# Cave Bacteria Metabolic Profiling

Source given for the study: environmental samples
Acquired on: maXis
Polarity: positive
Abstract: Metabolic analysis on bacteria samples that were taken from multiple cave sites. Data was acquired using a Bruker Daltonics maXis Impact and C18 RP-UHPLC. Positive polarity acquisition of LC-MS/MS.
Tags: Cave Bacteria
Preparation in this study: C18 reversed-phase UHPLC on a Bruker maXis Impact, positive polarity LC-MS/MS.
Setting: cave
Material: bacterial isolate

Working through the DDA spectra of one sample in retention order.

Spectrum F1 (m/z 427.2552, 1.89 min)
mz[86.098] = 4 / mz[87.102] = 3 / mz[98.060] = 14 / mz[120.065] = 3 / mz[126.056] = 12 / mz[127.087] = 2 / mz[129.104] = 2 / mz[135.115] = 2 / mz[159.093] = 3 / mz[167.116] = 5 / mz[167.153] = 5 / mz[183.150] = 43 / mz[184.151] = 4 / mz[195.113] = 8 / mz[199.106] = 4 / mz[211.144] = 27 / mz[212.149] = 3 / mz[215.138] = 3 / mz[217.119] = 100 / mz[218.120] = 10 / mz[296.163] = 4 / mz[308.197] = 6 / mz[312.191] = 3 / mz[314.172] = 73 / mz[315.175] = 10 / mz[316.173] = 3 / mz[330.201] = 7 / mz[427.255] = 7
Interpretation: Ion C20H35N4O6+, likely [M+H]+ of C20H34N4O6; structure open. Class: Polypeptides. Confidence 0.96.
Structure candidates for C20H34N4O6 [M+H]+, most likely first: 12% CC(C)CC(N)C(=O)N1CCCC1C(=O)N1CCCC1C(=O)NC(C(=O)O)C(C)O (in silico); 8% CCC(C)C(N)C(=O)N1CCCC1C(=O)N1CCCC1C(=O)NC(C(=O)O)C(C)O (in silico); 80% not listed
Fragment ions: 86.098 C5H12N+; 98.060 C5H8NO+; 126.056 C6H8NO2+; 167.116 C4H15N4O3+; 167.153 C10H19N2+; 183.150 C10H19N2O+; 195.113 C10H15N2O2+; 199.106 C9H15N2O3+; 211.144 C11H19N2O2+; 217.119 C9H17N2O4+; 308.197 C16H26N3O3+ (loss of C4H9NO3); 330.201 C15H28N3O5+ (loss of C5H7NO); 427.255 C20H35N4O6+ (precursor)

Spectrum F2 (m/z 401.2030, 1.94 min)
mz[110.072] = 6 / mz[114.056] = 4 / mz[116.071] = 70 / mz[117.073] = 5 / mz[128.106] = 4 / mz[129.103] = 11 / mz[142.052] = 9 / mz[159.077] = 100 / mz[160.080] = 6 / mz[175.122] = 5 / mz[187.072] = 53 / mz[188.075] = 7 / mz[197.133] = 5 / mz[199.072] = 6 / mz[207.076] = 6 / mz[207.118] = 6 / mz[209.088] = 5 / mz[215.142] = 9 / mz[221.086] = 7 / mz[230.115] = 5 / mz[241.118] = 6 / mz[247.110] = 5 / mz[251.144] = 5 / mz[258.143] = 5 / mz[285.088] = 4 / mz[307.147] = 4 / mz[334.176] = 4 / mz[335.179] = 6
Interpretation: Ion C17H29N4O7+, likely [M+H]+ of C17H28N4O7; structure open. Confidence 0.94.
Fragment ions: 110.072 C5H8N3+; 114.056 C5H8NO2+; 116.071 C5H10NO2+; 129.103 C6H13N2O+; 142.052 C6H8NO3+; 159.077 C6H11N2O3+; 175.122 C11H15N2+; 187.072 C7H11N2O4+; 197.133 C15H17+; 199.072 C8H11N2O4+; 207.076 C10H11N2O3+ (loss of C7H18N2O4); 209.088 C5H13N4O5+ (loss of C12H16O2); 215.142 C15H19O+ (loss of C2H10N4O6); 221.086 C6H13N4O5+ (loss of C11H16O2); 230.115 C9H16N3O4+ (loss of C8H13NO3); 241.118 C11H17N2O4+ (loss of C6H12N2O3); 258.143 C11H20N3O4+ (loss of C6H9NO3); 307.147 C12H23N2O7+ (loss of C5H6N2); 335.179 C14H27N2O7+ (loss of C3H2N2)

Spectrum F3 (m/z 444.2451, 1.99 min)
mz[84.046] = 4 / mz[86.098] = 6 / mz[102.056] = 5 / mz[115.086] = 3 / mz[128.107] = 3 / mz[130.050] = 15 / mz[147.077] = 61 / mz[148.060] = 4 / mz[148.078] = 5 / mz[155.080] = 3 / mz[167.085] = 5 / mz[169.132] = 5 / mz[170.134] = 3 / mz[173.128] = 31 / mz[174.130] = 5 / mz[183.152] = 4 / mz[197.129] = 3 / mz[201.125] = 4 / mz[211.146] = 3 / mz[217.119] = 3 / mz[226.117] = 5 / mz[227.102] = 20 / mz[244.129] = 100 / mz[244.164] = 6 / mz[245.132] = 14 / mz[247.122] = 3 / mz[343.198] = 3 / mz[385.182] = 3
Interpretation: Ion C19H34N5O7+, likely [M+H]+ of C19H33N5O7; structure open. Confidence 0.97.
Structure candidates for C19H33N5O7 [M+H]+, most likely first: 13% CCC(C)C(NC(=O)C(N)CO)C(=O)N1CCCC1C(=O)NC(CCC(N)=O)C(=O)O (in silico); 6% CC(C)CC(NC(=O)C(N)CO)C(=O)N1CCCC1C(=O)NC(CCC(N)=O)C(=O)O (in silico); 81% not listed
Fragment ions: 84.046 C4H6NO+; 86.098 C5H12N+; 102.056 C4H8NO2+; 130.050 C5H8NO3+; 147.077 C5H11N2O3+; 167.085 C13H11+; 173.128 C8H17N2O2+; 227.102 C10H15N2O4+; 244.129 C10H18N3O4+; 244.164 C11H22N3O3+

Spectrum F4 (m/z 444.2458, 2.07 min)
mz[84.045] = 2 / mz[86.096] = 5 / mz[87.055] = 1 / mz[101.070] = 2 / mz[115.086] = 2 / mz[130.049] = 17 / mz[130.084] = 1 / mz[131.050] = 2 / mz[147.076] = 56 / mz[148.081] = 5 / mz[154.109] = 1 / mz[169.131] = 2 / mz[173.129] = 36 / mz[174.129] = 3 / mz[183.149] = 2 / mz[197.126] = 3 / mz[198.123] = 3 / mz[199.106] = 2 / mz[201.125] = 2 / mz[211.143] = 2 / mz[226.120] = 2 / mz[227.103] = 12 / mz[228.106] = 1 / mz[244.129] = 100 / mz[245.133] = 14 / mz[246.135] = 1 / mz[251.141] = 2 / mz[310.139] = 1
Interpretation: Ion C19H34N5O7+, likely [M+H]+ of C19H33N5O7; structure open. Confidence 0.99.
Structure candidates for C19H33N5O7 [M+H]+, most likely first: 13% CCC(C)C(NC(=O)C(N)CO)C(=O)N1CCCC1C(=O)NC(CCC(N)=O)C(=O)O (in silico); 6% CC(C)CC(NC(=O)C(N)CO)C(=O)N1CCCC1C(=O)NC(CCC(N)=O)C(=O)O (in silico); 81% not listed
Fragment ions: 86.096 C5H12N+; 130.049 C5H8NO3+; 147.076 C5H11N2O3+; 173.129 C8H17N2O2+; 227.103 C10H15N2O4+; 244.129 C10H18N3O4+

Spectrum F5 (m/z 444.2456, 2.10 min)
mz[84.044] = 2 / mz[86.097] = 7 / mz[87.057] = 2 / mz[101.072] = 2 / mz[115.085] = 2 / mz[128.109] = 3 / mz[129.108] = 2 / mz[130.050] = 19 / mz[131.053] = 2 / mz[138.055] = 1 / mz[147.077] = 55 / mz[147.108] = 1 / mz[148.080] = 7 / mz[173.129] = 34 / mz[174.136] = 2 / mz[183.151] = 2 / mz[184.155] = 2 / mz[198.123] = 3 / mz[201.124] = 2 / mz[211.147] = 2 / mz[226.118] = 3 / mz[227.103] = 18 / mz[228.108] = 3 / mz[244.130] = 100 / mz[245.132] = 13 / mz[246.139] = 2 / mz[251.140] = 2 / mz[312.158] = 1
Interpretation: Ion C19H34N5O7+, likely [M+H]+ of C19H33N5O7; structure open. Confidence 0.99.
Structure candidates for C19H33N5O7 [M+H]+, most likely first: 13% CCC(C)C(NC(=O)C(N)CO)C(=O)N1CCCC1C(=O)NC(CCC(N)=O)C(=O)O (in silico); 6% CC(C)CC(NC(=O)C(N)CO)C(=O)N1CCCC1C(=O)NC(CCC(N)=O)C(=O)O (in silico); 81% not listed
Fragment ions: 86.097 C5H12N+; 130.050 C5H8NO3+; 147.077 C5H11N2O3+; 173.129 C8H17N2O2+; 227.103 C10H15N2O4+; 244.130 C10H18N3O4+

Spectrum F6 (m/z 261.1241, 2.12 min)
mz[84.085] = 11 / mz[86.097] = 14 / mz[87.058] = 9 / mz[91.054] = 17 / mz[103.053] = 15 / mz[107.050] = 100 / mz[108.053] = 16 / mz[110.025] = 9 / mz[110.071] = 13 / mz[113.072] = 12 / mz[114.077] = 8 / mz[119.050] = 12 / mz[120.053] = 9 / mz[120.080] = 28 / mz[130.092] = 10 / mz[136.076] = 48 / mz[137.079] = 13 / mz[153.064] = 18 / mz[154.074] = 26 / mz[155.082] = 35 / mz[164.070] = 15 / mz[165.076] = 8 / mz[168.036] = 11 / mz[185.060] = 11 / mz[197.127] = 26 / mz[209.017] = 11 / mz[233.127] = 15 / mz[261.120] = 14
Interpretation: [M+H]+ of C14H16N2O3: cyclo(tyrosyl-prolyl), O=C1NC(Cc2ccc(O)cc2)C(=O)N2CCCC12, or an isomer much like it. Class: Carboxylic acids and derivatives. Confidence 0.93.
Structure candidates for C14H16N2O3 [M+H]+, most likely first: 93% cyclo(tyrosyl-prolyl), O=C1NC(Cc2ccc(O)cc2)C(=O)N2CCCC12; 4% O=C1NC2CCCN(C2=O)C1Cc1ccc(O)cc1; 3% not listed
Fragment ions: 86.097 C5H12N+ (loss of C9H5NO3); 91.054 C7H7+ (loss of C7H10N2O3); 103.053 C8H7+ (loss of C6H10N2O3); 107.050 C7H7O+ (loss of C7H10N2O2); 110.025 C5H4NO2+ (loss of C9H13NO); 113.072 C5H9N2O+ (loss of C9H8O2); 119.050 C8H7O+ (loss of C6H10N2O2); 120.080 C8H10N+ (loss of C6H7NO3); 136.076 C8H10NO+ (loss of C6H7NO2); 155.082 C7H11N2O2+ (loss of C7H6O); 164.070 C9H10NO2+ (loss of C5H7NO); 185.060 C12H9O2+ (loss of C2H8N2O); 233.127 C13H17N2O2+ (loss of CO); 261.120 C14H17N2O3+ (precursor)

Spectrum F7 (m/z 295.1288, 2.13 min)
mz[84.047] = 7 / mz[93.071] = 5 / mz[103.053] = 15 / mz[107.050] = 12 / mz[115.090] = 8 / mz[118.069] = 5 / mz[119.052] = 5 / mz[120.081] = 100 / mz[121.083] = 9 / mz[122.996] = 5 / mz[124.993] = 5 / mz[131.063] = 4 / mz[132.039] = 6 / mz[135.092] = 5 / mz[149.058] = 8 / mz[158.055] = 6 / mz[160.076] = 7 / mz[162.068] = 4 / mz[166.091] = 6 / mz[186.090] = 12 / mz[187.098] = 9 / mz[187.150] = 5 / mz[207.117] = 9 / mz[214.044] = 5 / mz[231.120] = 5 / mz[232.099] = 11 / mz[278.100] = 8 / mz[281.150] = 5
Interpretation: Ion C14H19N2O5+, likely [M+H]+ of C14H18N2O5; structure open. Class: Carboxylic acids and derivatives. Confidence 0.98.
Structure candidates for C14H18N2O5 [M+H]+, most likely first: 35% Glutamylphenylalanine, NC(CCC(=O)NC(Cc1ccccc1)C(=O)O)C(=O)O; 65% not listed
Fragment ions: 93.071 C7H9+; 103.053 C8H7+ (loss of C6H12N2O5); 107.050 C7H7O+ (loss of C7H12N2O4); 120.081 C8H10N+ (loss of C6H9NO5); 135.092 C8H11N2+ (loss of C6H8O5); 149.058 C4H9N2O4+ (loss of C10H10O); 160.076 C10H10NO+ (loss of C4H9NO4); 186.090 C12H12NO+ (loss of C2H7NO4); 187.098 C9H15O4+ (loss of C5H4N2O); 232.099 C13H14NO3+ (loss of CH5NO2); 278.100 C14H16NO5+ (loss of NH3)

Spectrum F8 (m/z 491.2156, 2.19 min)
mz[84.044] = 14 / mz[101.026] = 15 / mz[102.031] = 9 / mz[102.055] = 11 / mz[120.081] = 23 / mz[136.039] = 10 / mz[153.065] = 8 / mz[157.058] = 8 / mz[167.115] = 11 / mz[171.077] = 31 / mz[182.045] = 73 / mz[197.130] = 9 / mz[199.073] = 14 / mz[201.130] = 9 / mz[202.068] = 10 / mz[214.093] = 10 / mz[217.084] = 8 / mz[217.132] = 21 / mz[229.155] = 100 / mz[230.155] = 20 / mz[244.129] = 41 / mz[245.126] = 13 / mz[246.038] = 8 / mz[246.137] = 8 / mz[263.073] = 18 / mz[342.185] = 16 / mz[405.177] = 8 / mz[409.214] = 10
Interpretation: Ion C20H35N4O8S+, likely [M+H]+ of C20H34N4O8S; structure open. Class: Polypeptides. Confidence 0.92.
Fragment ions: 84.044 C4H6NO+; 102.055 C4H8NO2+; 120.081 C8H10N+; 136.039 C7H6NO2+; 153.065 C7H9N2O2+; 167.115 C4H15N4O3+; 171.077 C7H11N2O3+; 182.045 C8H8NO4+; 197.130 C10H17N2O2+; 214.093 C6H16NO7+; 229.155 C11H21N2O3+; 244.129 C10H18N3O4+; 409.214 C16H33N4O6S+ (loss of C4H2O2)

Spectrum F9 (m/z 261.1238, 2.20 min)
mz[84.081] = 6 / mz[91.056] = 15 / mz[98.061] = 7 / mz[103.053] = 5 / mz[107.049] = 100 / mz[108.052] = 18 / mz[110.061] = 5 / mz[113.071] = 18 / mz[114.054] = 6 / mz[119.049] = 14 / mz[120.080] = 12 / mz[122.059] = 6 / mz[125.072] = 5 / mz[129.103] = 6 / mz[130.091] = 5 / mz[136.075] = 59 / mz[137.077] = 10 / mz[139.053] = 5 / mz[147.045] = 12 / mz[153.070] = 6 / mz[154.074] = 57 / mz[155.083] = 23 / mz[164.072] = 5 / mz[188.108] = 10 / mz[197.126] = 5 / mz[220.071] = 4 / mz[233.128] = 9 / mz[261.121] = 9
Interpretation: Formula C14H16N2O3, ion [M+H]+. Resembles cyclo(tyrosyl-prolyl) (O=C1C(Cc2ccc(O)cc2)N=C(O)C2CCCN12) but not peak for peak; possibly an isomer. Class: Organic acids and derivatives > Carboxylic acids and derivatives.
Fragment ions: 98.061 C5H8NO+ (loss of C9H9NO2); 107.049 C7H7O+ (loss of C7H10N2O2); 110.061 C6H8NO+ (loss of C8H9NO2); 113.071 C5H9N2O+ (loss of C9H8O2); 114.054 C5H8NO2+ (loss of C9H9NO); 119.049 C8H7O+ (loss of C6H10N2O2); 122.059 C7H8NO+ (loss of C7H9NO2); 125.072 C6H9N2O+ (loss of C8H8O2); 136.075 C8H10NO+ (loss of C6H7NO2); 147.045 C9H7O2+ (loss of C5H10N2O); 153.070 C12H9+ (loss of C2H8N2O3); 155.083 C7H11N2O2+ (loss of C7H6O); 164.072 C9H10NO2+ (loss of C5H7NO); 188.108 C12H14NO+ (loss of C2H3NO2); 233.128 C13H17N2O2+ (loss of CO); 261.121 C14H17N2O3+ (precursor)

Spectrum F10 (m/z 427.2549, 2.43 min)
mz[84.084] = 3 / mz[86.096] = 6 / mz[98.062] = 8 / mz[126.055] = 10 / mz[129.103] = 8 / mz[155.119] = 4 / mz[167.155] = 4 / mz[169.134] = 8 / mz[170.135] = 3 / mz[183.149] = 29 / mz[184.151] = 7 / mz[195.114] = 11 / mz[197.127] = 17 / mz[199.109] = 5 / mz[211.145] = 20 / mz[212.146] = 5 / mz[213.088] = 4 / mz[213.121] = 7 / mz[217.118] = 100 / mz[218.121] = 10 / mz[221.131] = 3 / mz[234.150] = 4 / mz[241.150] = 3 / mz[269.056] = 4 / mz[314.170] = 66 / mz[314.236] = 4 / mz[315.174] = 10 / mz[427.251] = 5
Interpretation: Ion C20H35N4O6+, likely [M+H]+ of C20H34N4O6; structure open. Class: Polypeptides. Confidence 0.95.
Structure candidates for C20H34N4O6 [M+H]+, most likely first: 8% CCC(C)C(N)C(=O)N1CCCC1C(=O)N1CCCC1C(=O)NC(C(=O)O)C(C)O (in silico); 5% CC(C)CC(N)C(=O)N1CCCC1C(=O)N1CCCC1C(=O)NC(C(=O)O)C(C)O (in silico); 87% not listed
Fragment ions: 86.096 C5H12N+; 98.062 C5H8NO+; 126.055 C6H8NO2+; 129.103 C6H13N2O+; 169.134 C9H17N2O+; 183.149 C10H19N2O+; 195.114 C10H15N2O2+; 197.127 C10H17N2O2+; 199.109 C9H15N2O3+; 211.145 C11H19N2O2+; 217.118 C9H17N2O4+; 314.170 C14H24N3O5+ (loss of C6H11NO); 314.236 C17H32NO4+ (loss of C3H3N3O2); 427.251 C20H35N4O6+ (precursor)

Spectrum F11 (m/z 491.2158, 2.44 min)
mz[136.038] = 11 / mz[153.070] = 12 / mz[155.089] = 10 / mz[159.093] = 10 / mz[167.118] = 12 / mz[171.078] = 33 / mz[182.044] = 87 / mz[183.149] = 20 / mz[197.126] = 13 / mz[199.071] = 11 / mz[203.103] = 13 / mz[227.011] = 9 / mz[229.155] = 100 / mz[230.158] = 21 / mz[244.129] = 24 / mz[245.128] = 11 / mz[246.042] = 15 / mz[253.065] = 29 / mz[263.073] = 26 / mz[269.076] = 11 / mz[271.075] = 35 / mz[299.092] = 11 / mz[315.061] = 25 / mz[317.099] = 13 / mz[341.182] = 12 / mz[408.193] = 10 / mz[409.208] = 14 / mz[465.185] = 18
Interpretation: Ion C20H35N4O8S+, likely [M+H]+ of C20H34N4O8S; structure open. Class: Polypeptides. Confidence 0.92.
Fragment ions: 136.038 C7H6NO2+; 155.089 C9H15S+; 167.118 C9H15N2O+; 171.078 C7H11N2O3+; 182.044 C8H8NO4+; 183.149 C10H19N2O+; 199.071 C8H11N2O4+; 203.103 C8H15N2O4+; 229.155 C11H21N2O3+; 244.129 C10H18N3O4+; 245.128 C14H17N2O2+; 271.075 C11H15N2O4S+

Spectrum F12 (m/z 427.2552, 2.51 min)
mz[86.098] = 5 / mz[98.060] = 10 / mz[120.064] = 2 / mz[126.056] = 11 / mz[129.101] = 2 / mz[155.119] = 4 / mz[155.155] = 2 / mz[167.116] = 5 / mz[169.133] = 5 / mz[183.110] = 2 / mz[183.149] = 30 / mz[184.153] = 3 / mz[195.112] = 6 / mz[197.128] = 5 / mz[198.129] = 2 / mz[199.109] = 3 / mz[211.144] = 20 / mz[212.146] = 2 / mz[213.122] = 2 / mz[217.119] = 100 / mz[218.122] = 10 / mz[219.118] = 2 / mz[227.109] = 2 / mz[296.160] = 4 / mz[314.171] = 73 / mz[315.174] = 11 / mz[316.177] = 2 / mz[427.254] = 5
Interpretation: Ion C20H35N4O6+, likely [M+H]+ of C20H34N4O6; structure open. Class: Polypeptides. Confidence 0.97.
Structure candidates for C20H34N4O6 [M+H]+, most likely first: 12% CC(C)CC(N)C(=O)N1CCCC1C(=O)N1CCCC1C(=O)NC(C(=O)O)C(C)O (in silico); 8% CCC(C)C(N)C(=O)N1CCCC1C(=O)N1CCCC1C(=O)NC(C(=O)O)C(C)O (in silico); 80% not listed
Fragment ions: 86.098 C5H12N+; 98.060 C5H8NO+; 126.056 C6H8NO2+; 167.116 C4H15N4O3+; 169.133 C9H17N2O+; 183.149 C10H19N2O+; 195.112 C10H15N2O2+; 197.128 C10H17N2O2+; 211.144 C11H19N2O2+; 217.119 C9H17N2O4+; 314.171 C14H24N3O5+ (loss of C6H11NO); 427.254 C20H35N4O6+ (precursor)

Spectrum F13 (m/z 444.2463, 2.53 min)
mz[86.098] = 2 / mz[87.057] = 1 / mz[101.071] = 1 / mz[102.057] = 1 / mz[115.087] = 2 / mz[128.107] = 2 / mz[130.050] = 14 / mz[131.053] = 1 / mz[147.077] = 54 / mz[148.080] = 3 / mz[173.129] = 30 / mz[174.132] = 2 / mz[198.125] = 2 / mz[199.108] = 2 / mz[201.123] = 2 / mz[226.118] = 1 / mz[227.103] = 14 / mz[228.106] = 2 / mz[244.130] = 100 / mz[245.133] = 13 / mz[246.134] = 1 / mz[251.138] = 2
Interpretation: Ion C19H34N5O7+, likely [M+H]+ of C19H33N5O7; structure open. Confidence 1.00.
Structure candidates for C19H33N5O7 [M+H]+, most likely first: 13% CCC(C)C(NC(=O)C(N)CO)C(=O)N1CCCC1C(=O)NC(CCC(N)=O)C(=O)O (in silico); 6% CC(C)CC(NC(=O)C(N)CO)C(=O)N1CCCC1C(=O)NC(CCC(N)=O)C(=O)O (in silico); 81% not listed
Fragment ions: 130.050 C5H8NO3+; 147.077 C5H11N2O3+; 173.129 C8H17N2O2+; 227.103 C10H15N2O4+; 244.130 C10H18N3O4+

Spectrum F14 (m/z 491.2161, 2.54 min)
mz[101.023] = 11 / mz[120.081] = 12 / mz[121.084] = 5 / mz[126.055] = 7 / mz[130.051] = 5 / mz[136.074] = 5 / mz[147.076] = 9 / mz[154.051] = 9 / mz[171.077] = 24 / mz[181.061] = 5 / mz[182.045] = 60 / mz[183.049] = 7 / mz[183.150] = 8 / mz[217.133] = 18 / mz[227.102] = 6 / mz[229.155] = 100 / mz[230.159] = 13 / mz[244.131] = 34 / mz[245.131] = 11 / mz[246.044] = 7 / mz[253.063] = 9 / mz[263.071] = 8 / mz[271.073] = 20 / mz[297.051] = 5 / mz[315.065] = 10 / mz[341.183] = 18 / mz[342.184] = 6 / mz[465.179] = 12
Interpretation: Ion C20H35N4O8S+, likely [M+H]+ of C20H34N4O8S; structure open. Class: Polypeptides. Confidence 0.95.
Fragment ions: 101.023 C4H5O3+; 120.081 C8H10N+; 126.055 C6H8NO2+; 130.051 C5H8NO3+; 147.076 C5H11N2O3+; 154.051 C7H8NO3+; 171.077 C7H11N2O3+; 181.061 C8H9N2O3+; 182.045 C8H8NO4+; 183.150 C10H19N2O+; 217.133 C13H17N2O+; 227.102 C10H15N2O4+; 229.155 C11H21N2O3+; 246.044 C9H12NO5S+; 297.051 C7H13N4O7S+ (loss of C13H22O)

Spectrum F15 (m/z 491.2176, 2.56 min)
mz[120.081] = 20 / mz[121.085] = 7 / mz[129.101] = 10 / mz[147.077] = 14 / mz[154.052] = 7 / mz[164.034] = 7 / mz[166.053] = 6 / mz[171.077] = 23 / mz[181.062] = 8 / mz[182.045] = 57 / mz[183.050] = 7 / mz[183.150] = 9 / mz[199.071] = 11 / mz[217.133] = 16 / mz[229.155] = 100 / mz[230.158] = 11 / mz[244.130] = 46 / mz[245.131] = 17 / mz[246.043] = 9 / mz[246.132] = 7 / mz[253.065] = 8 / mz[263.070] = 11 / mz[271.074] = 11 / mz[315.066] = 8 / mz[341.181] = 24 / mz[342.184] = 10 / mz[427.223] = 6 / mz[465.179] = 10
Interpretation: Ion C20H35N4O8S+, likely [M+H]+ of C20H34N4O8S; structure open. Class: Polypeptides. Confidence 0.96.
Fragment ions: 120.081 C8H10N+; 129.101 C6H13N2O+; 147.077 C5H11N2O3+; 164.034 C8H6NO3+; 166.053 C5H12NO3S+; 171.077 C7H11N2O3+; 182.045 C8H8NO4+; 183.150 C10H19N2O+; 199.071 C8H11N2O4+; 217.133 C13H17N2O+; 229.155 C11H21N2O3+; 244.130 C10H18N3O4+; 246.043 C9H12NO5S+

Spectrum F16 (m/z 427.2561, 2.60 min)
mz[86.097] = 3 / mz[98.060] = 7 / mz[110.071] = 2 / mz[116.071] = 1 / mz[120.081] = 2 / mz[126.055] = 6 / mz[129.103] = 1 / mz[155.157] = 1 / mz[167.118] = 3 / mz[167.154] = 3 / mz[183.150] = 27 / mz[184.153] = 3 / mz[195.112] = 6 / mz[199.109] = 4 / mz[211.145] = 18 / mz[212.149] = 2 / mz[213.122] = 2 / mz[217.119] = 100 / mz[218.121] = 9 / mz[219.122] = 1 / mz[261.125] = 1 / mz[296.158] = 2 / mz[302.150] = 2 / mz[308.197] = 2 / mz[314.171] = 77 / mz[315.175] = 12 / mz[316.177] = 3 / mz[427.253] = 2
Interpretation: Ion C20H35N4O6+, likely [M+H]+ of C20H34N4O6; structure open. Class: Polypeptides. Confidence 0.98.
Structure candidates for C20H34N4O6 [M+H]+, most likely first: 12% CC(C)CC(N)C(=O)N1CCCC1C(=O)N1CCCC1C(=O)NC(C(=O)O)C(C)O (in silico); 8% CCC(C)C(N)C(=O)N1CCCC1C(=O)N1CCCC1C(=O)NC(C(=O)O)C(C)O (in silico); 80% not listed
Fragment ions: 98.060 C5H8NO+; 126.055 C6H8NO2+; 183.150 C10H19N2O+; 195.112 C10H15N2O2+; 211.145 C11H19N2O2+; 217.119 C9H17N2O4+; 314.171 C14H24N3O5+ (loss of C6H11NO); 427.253 C20H35N4O6+ (precursor)

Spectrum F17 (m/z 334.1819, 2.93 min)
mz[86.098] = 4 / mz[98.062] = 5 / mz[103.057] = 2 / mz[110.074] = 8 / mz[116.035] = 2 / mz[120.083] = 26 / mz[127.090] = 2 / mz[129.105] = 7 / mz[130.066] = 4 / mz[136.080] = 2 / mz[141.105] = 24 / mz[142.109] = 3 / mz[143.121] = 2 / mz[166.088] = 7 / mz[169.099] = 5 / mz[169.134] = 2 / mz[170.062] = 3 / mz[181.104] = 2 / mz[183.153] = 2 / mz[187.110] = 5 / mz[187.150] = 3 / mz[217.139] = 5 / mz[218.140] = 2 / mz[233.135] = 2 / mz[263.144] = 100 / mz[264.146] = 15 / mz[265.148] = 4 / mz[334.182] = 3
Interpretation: No annotation.

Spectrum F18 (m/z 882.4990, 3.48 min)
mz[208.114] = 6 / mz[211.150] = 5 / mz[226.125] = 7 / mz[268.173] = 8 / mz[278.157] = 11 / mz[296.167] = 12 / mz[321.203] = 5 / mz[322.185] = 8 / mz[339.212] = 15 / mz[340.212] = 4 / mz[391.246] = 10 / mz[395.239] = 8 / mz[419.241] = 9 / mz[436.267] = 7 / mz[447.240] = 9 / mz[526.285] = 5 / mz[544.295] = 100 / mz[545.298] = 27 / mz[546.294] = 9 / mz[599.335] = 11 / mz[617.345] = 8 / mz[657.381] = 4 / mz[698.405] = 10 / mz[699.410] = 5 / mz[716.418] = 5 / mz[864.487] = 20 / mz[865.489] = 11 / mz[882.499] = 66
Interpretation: No annotation.

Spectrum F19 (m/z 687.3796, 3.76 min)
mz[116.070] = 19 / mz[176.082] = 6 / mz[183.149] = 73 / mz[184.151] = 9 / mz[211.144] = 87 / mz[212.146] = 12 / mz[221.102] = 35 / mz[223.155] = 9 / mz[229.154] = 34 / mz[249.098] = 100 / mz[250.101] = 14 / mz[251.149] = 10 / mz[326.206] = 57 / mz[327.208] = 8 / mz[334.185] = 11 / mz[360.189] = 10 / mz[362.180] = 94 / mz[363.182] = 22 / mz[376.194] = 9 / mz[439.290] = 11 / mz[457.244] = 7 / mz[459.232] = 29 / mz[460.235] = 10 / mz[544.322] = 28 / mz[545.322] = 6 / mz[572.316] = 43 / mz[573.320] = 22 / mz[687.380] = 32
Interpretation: Ion C33H51N8O8+, likely [M+H]+ of C33H50N8O8; structure open. Class: Polypeptides. Confidence 0.94.
Structure candidates for C33H50N8O8 [M+H]+, most likely first: 7% CC(C)CC(NC(=O)C1CCCN1C(=O)C(CC(C)C)NC(=O)C(Cc1cnc[nH]1)NC(=O)C1CCC(=O)N1)C(=O)N1CCCC1C(=O)O (in silico); 5% CCC(C)C(NC(=O)C1CCCN1C(=O)C(CC(C)C)NC(=O)C(Cc1cnc[nH]1)NC(=O)C1CCC(=O)N1)C(=O)N1CCCC1C(=O)O (in silico); 88% not listed
Fragment ions: 176.082 C9H10N3O+; 183.149 C10H19N2O+; 687.380 C33H51N8O8+ (precursor)

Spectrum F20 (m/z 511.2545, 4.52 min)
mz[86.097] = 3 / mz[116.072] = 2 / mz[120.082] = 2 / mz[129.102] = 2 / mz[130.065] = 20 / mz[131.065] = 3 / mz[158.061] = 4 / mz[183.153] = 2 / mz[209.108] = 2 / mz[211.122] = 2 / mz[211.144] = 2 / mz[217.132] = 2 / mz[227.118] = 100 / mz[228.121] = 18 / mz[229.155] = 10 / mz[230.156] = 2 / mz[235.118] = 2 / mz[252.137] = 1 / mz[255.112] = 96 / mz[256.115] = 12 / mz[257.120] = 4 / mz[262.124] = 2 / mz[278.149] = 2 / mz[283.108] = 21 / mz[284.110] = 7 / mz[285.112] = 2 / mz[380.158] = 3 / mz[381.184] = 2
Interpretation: Ion C27H35N4O6+, likely [M+H]+ of C27H34N4O6; structure open. Confidence 0.94.
Fragment ions: 130.065 C9H8N+; 227.118 C14H15N2O+; 229.155 C11H21N2O3+; 255.112 C15H15N2O2+; 283.108 C16H15N2O3+
